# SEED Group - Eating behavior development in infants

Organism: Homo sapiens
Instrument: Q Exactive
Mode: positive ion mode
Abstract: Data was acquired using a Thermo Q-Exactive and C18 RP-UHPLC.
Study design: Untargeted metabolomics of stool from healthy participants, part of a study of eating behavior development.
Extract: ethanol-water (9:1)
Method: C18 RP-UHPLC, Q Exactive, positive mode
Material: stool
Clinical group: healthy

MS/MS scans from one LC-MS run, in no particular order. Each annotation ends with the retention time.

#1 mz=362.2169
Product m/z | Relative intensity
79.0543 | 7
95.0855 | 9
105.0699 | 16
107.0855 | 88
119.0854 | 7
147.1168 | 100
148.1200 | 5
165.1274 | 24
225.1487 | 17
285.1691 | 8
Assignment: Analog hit: 2-(hydroxymethyl)-6-[4-(hydroxymethyl)-1-propan-2-ylcyclohex-3-en-1-yl]oxyoxane-3,4,5-triol | CC(C)C1(OC2OC(CO)C(O)C(O)C2O)CC=C(CO)CC1 | [M+NH4]+ | delta +12.0000 | +C. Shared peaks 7, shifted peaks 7. So [M+NH4]+ of C17H28O7. Treat the relationship as a lead only. RT 4.6 min.
Peak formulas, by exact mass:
- 165.1274: C11H17O+
- 147.1168: C11H15+
- 119.0854: C9H11+
- 107.0855: C8H11+
- 105.0699: C8H9+
- 95.0855: C7H11+
- 79.0543: C6H7+

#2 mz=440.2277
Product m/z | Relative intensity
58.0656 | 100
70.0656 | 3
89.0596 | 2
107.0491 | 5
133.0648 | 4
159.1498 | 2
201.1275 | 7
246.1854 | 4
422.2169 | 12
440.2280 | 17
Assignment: Ion formula C22H34NO8+; adduct and structure open. RT 1.1 min.
Peak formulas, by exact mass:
- 440.2280: C22H34NO8+ precursor
- 422.2169: C22H32NO7+ (H2O lost)
- 201.1275: C14H17O+
- 107.0491: C7H7O+
- 58.0656: C3H8N+

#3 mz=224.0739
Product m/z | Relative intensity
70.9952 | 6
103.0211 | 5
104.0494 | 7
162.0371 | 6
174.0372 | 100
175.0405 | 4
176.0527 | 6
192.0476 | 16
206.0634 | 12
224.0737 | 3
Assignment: Likely formula C11H13NO2S ([M+H]+, ion C11H14NO2S+). RT 3.2 min.
Peak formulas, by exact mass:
- 224.0737: C11H14NO2S+ precursor
- 206.0634: C11H12NOS+ (H2O lost)
- 192.0476: C10H10NOS+ (CH4O lost)
- 176.0527: C10H10NS+ (CH4O2 lost)
- 174.0372: C10H8NS+ (CH6O2 lost)
- 162.0371: C9H8NS+ (C2H6O2 lost)
- 104.0494: C7H6N+
- 103.0211: C4H7OS+
- 70.9952: C3H3S+

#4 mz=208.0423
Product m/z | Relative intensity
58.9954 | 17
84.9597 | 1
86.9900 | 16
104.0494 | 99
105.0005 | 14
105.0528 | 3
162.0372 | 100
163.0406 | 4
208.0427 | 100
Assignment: Likely formula C10H9NO2S ([M+H]+, ion C10H10NO2S+). Class: Carboxylic acids and derivatives. RT 3.0 min.
Peak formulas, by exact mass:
- 208.0427: C10H10NO2S+ precursor
- 162.0372: C9H8NS+ (CH2O2 lost)
- 105.0005: C3H5O2S+
- 104.0494: C7H6N+
- 86.9900: C3H3OS+
- 58.9954: C2H3S+
Ranked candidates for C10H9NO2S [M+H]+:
- 2-phenyl-4,5-dihydro-1,3-thiazole-4-carboxylic acid, O=C(O)C1CSC(c2ccccc2)=N1, p=0.38
- 5-methyl-3-phenyl-1,4,2-oxathiazin-6-one, CC1SC(c2ccccc2)=NOC1=O, p=0.04
- N=C(SC=CC(=O)O)c1ccccc1 (in silico), p=0.03
- something else, p=0.55

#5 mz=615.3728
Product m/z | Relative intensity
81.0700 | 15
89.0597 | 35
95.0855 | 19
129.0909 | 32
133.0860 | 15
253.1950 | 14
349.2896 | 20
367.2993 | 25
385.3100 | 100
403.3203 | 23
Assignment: Likely formula C32H54O11 ([M+H]+, ion C32H55O11+). RT 4.5 min.
Peak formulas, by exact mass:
- 403.3203: C26H43O3+
- 385.3100: C26H41O2+
- 253.1950: C19H25+
- 129.0909: C7H13O2+
- 95.0855: C7H11+
- 89.0597: C4H9O2+
- 81.0700: C6H9+

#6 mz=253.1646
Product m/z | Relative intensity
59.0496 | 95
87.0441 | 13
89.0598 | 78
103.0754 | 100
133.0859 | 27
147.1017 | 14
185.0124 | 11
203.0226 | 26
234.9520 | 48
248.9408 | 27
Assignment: Likely formula C11H24O6 ([M+H]+, ion C11H25O6+). RT 1.9 min.
Peak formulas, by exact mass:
- 147.1017: C7H15O3+
- 103.0754: C5H11O2+
- 89.0598: C4H9O2+
- 87.0441: C4H7O2+
- 59.0496: C3H7O+
Ranked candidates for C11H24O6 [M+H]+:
- 2,5,8,11,14-Pentaoxahexadecan-16-ol, COCCOCCOCCOCCOCCO, p=0.34
- something else, p=0.66

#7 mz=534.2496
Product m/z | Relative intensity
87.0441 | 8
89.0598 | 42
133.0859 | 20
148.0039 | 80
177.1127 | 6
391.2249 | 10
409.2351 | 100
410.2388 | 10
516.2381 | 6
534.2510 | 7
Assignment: Likely formula C26H41NO7S ([M+Na]+, ion C26H41NNaO7S+). Class: Steroids and steroid derivatives. RT 3.9 min.
Peak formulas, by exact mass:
- 534.2510: C26H41NNaO7S+ precursor
- 516.2381: C26H39NNaO6S+ (H2O lost)
- 409.2351: C24H34NaO4+
- 148.0039: C2H7NNaO3S+
- 87.0441: C4H7O2+

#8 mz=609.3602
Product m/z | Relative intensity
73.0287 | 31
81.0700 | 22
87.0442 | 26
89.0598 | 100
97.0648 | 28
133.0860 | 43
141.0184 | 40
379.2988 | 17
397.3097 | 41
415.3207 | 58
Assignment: Ion formula C33H53O10+; adduct and structure open. Class: Steroids and steroid derivatives. RT 4.8 min.
Peak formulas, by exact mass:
- 415.3207: C27H43O3+
- 397.3097: C27H41O2+
- 379.2988: C27H39O+
- 141.0184: C6H5O4+
- 97.0648: C6H9O+
- 89.0598: C4H9O2+
- 87.0442: C4H7O2+
- 81.0700: C6H9+
- 73.0287: C3H5O2+

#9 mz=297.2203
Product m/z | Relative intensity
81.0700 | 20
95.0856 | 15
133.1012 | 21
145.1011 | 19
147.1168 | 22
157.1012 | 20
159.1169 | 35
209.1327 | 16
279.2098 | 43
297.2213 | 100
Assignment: Ion formula C21H29O+; adduct and structure open. Class: Steroids and steroid derivatives. RT 3.8 min.
Peak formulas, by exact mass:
- 297.2213: C21H29O+ precursor
- 279.2098: C21H27+ (H2O lost)
- 209.1327: C16H17+ (C5H12O lost)
- 159.1169: C12H15+
- 157.1012: C12H13+
- 147.1168: C11H15+
- 145.1011: C11H13+
- 95.0856: C7H11+
- 81.0700: C6H9+
Ranked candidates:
- CC(=O)C1CCC2C3=CC=C4C=CCCC4(C)C3CCC12C as [M+H]+, p=0.11
- CC(=O)C1CCC2=C3CC=C4CC(O)CCC4(C)C3CCC21C as [M+H-H2O]+, p=0.09
- CC(=O)C1CCC2C3C=CC4=CCCCC4(C)C3CC(O)C12C as [M+H-H2O]+, p=0.03
- something else, p=0.77

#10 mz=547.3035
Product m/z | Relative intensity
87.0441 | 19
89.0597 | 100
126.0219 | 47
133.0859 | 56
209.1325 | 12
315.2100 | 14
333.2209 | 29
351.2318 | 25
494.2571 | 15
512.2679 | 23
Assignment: Likely formula C26H43NO8S ([M+NH4]+, ion C26H47N2O8S+). RT 3.4 min.
Peak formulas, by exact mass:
- 512.2679: C26H42NO7S+ (H2O + NH3 lost)
- 494.2571: C26H40NO6S+ (2 H2O + NH3 lost)
- 315.2100: C16H31N2O2S+
- 126.0219: C2H8NO3S+
- 89.0597: C4H9O2+
- 87.0441: C4H7O2+
Ranked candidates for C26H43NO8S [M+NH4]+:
- CC(C=CC(=O)NCCS(=O)(=O)O)C1CCC2C3C(O)C(O)C4CC(O)CCC4(C)C3CC(O)C12C, p=0.22
- something else, p=0.78

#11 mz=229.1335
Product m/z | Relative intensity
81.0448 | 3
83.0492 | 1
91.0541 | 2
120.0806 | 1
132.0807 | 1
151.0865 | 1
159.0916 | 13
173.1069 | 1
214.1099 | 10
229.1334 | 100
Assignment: Likely formula C14H16N2O ([M+H]+, ion C14H17N2O+). RT 4.2 min.
Peak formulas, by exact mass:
- 229.1334: C14H17N2O+ precursor
- 214.1099: C13H14N2O+•
- 173.1069: C11H13N2+ (C3H4O lost)
- 159.0916: C10H11N2+ (C4H6O lost)
- 151.0865: C8H11N2O+ (C6H6 lost)
- 132.0807: C9H10N+ (C5H7NO lost)
- 120.0806: C8H10N+
- 91.0541: C7H7+
- 83.0492: C5H7O+
- 81.0448: C4H5N2+
Ranked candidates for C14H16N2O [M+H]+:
- Aureusimine B, CC(C)c1ncc(Cc2ccccc2)[nH]c1=O, p=0.19
- something else, p=0.81

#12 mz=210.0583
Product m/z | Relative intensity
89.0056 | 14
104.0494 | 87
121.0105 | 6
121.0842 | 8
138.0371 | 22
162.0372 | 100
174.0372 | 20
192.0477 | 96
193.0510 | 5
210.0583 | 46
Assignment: Likely formula C10H11NO2S ([M+H]+, ion C10H12NO2S+). RT 2.5 min.
Peak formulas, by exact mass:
- 210.0583: C10H12NO2S+ precursor
- 192.0477: C10H10NOS+ (H2O lost)
- 174.0372: C10H8NS+ (2 H2O lost)
- 162.0372: C9H8NS+ (CH4O2 lost)
- 138.0371: C7H8NS+ (C3H4O2 lost)
- 121.0105: C7H5S+ (C3H7NO2 lost)
- 104.0494: C7H6N+
- 89.0056: C3H5OS+
Ranked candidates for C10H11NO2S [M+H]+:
- OCC1SC(c2ccccc2)=NC1O (in silico), p=0.14
- OCC1N=C(c2ccccc2)SC1O (in silico), p=0.08
- something else, p=0.78

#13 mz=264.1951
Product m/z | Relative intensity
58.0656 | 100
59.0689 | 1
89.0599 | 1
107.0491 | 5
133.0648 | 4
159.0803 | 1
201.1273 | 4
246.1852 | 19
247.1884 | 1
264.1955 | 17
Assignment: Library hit: Desvenlafaxine; C16H25NO2; [M+H]+; CN(C)CC(c1ccc(O)cc1)C1(O)CCCCC1. Class: Organooxygen compounds. RT 2.7 min.
Peak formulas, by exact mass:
- 264.1955: C16H26NO2+ precursor
- 246.1852: C16H24NO+ (H2O lost)
- 201.1273: C14H17O+ (C2H9NO lost)
- 133.0648: C9H9O+
- 107.0491: C7H7O+
- 58.0656: C3H8N+ dimethyliminium

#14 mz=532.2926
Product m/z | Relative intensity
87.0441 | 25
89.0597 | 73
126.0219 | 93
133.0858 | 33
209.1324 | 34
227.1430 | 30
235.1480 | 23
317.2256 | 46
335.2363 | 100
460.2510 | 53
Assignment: Likely formula C26H45NO8S ([M+H]+, ion C26H46NO8S+). Class: Steroids and steroid derivatives. RT 3.3 min.
Peak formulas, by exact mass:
- 460.2510: C26H38NO4S+ (H8O4 lost)
- 335.2363: C24H31O+
- 317.2256: C24H29+
- 235.1480: C18H19+
- 227.1430: C16H19O+
- 209.1324: C16H17+
- 126.0219: C2H8NO3S+
- 89.0597: C4H9O2+
- 87.0441: C4H7O2+

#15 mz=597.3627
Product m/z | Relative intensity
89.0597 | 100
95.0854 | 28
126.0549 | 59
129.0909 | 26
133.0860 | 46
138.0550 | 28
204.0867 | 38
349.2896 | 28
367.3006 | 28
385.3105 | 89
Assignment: Ion formula C32H53O10+; adduct and structure open. RT 4.5 min.
Peak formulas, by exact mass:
- 385.3105: C26H41O2+
- 367.3006: C26H39O+
- 129.0909: C7H13O2+
- 95.0854: C7H11+
- 89.0597: C4H9O2+

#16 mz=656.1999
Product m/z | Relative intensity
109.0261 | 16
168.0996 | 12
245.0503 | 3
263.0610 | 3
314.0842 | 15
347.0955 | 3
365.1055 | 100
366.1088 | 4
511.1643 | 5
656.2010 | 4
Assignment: [M+Na]+ of C23H39NO19: Glycan 3'-Sialyllactose, CC(=O)NC1C(O)CC(OC2C(O)C(CO)OC(OC3C(CO)OC(O)C(O)C3O)C2O)(C(=O)O)OC1C(O)C(O)CO, or an isomer much like it. Class: Organooxygen compounds. RT 0.3 min.
Peak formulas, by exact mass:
- 656.2010: C23H39NNaO19+ precursor
- 365.1055: C12H22NaO11+
- 314.0842: C11H17NNaO8+
- 168.0996: C7H15NNaO2+
- 109.0261: C4H6NaO2+
Ranked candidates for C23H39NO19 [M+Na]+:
- Glycan 3'-Sialyllactose, CC(=O)NC1C(O)CC(OC2C(O)C(CO)OC(OC3C(CO)OC(O)C(O)C3O)C2O)(C(=O)O)OC1C(O)C(O)CO, p=0.05
- CC(=O)NC1C(O)CC(OCC2OC(OC(C(O)CO)C(O)C(O)C=O)C(O)C(O)C2O)(C(=O)O)OC1C(O)C(O)CO, p=0.05
- CC(=O)NC1C(O)CC(OC2C(CO)OC(OC3C(CO)OC(O)C(O)C3O)C(O)C2O)(C(=O)O)OC1C(O)C(O)CO, p=0.04
- CC(=O)NC1C(O)CC(OC2C(O)C(CO)OC(OCC3OC(O)C(O)C(O)C3O)C2O)(C(=O)O)OC1C(O)C(O)CO, p=0.03
- something else, p=0.83

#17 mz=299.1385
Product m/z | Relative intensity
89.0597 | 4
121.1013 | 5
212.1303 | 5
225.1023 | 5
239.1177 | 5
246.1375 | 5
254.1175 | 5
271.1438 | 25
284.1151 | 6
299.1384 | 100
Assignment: Ion formula probably C17H19N2O3+. RT 4.1 min.
Peak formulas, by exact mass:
- 299.1384: C17H19N2O3+ precursor
- 284.1151: C16H16N2O3+•
- 271.1438: C16H19N2O2+ (CO lost)
- 254.1175: C16H16NO2+ (CH3NO lost)
- 239.1177: C15H15N2O+ (C2H4O2 lost)
- 225.1023: C14H13N2O+ (C3H6O2 lost)
- 212.1303: C14H16N2+•

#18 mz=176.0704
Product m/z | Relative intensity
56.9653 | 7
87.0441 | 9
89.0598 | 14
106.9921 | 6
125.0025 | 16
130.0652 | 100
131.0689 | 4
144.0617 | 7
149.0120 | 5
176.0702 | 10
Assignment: Likely formula C10H9NO2 ([M+H]+, ion C10H10NO2+). RT 3.1 min.
Peak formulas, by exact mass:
- 176.0702: C10H10NO2+ precursor
- 130.0652: C9H8N+ (CH2O2 lost)
- 87.0441: C4H7O2+ (C6H3N lost)
Ranked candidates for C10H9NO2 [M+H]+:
- Indole-3-acetic acid, O=C(O)Cc1c[nH]c2ccccc12, p=0.45
- something else, p=0.55

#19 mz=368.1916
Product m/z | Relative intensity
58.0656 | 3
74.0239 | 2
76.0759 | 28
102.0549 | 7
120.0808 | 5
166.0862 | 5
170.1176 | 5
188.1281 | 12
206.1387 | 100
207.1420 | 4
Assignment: Ion formula C15H30NO9+; adduct and structure open. Class: Fatty Acyls. RT 0.5 min.
Peak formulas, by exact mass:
- 206.1387: C9H20NO4+
- 188.1281: C9H18NO3+
- 170.1176: C9H16NO2+
- 166.0862: C9H12NO2+
- 120.0808: C8H10N+
- 102.0549: C4H8NO2+
- 76.0759: C3H10NO+

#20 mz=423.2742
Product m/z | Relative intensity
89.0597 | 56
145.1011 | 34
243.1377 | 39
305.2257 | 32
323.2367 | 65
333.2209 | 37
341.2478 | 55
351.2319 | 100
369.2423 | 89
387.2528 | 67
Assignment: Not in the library, but it fragments like 3a-7,12-diketo-cholanic-acid (CC(CCC(=O)O)C1CCC2C3C(=O)CC4CC(O)CCC4(C)C3CC(=O)C12C) offset by +18.0106 = +H2O. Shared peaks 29, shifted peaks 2. That gives C24H39O6+. The scaffold is a hypothesis. RT 4.0 min.
Peak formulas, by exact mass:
- 387.2528: C24H35O4+ (2 H2O lost)
- 369.2423: C24H33O3+ (3 H2O lost)
- 351.2319: C24H31O2+ (H8O4 lost)
- 341.2478: C23H33O2+ (CH6O4 lost)
- 333.2209: C24H29O+ (H10O5 lost)
- 323.2367: C23H31O+
- 305.2257: C23H29+
- 145.1011: C11H13+

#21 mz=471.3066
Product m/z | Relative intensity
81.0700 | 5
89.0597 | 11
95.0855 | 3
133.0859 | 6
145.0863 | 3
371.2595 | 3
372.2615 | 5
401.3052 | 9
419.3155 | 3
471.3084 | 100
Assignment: Ion formula C27H44NaO5+; adduct and structure open. This ion alone may not settle the call. RT 4.4 min.
Peak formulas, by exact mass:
- 471.3084: C27H44NaO5+ precursor
- 419.3155: C26H43O4+ (CHNaO lost)
- 401.3052: C26H41O3+ (CH3NaO2 lost)
- 371.2595: C24H35O3+
- 145.0863: C7H13O3+
- 95.0855: C7H11+
- 81.0700: C6H9+

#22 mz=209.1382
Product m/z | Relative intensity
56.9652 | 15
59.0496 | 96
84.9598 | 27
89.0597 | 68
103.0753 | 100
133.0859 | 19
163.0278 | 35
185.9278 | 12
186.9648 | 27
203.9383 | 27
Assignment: Likely formula C9H20O5 ([M+H]+, ion C9H21O5+). RT 1.0 min.
Peak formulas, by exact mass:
- 103.0753: C5H11O2+
- 89.0597: C4H9O2+
- 59.0496: C3H7O+
Ranked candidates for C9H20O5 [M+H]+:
- COCCOCCOCCOCCO, p=0.46
- something else, p=0.54

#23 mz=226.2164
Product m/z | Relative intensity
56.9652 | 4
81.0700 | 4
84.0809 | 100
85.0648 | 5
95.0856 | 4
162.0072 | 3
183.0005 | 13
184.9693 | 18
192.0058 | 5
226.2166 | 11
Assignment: Ion formula C14H28NO+; adduct and structure open. RT 4.5 min.
Peak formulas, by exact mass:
- 226.2166: C14H28NO+ precursor
- 85.0648: C5H9O+
- 84.0809: C5H10N+
- 81.0700: C6H9+
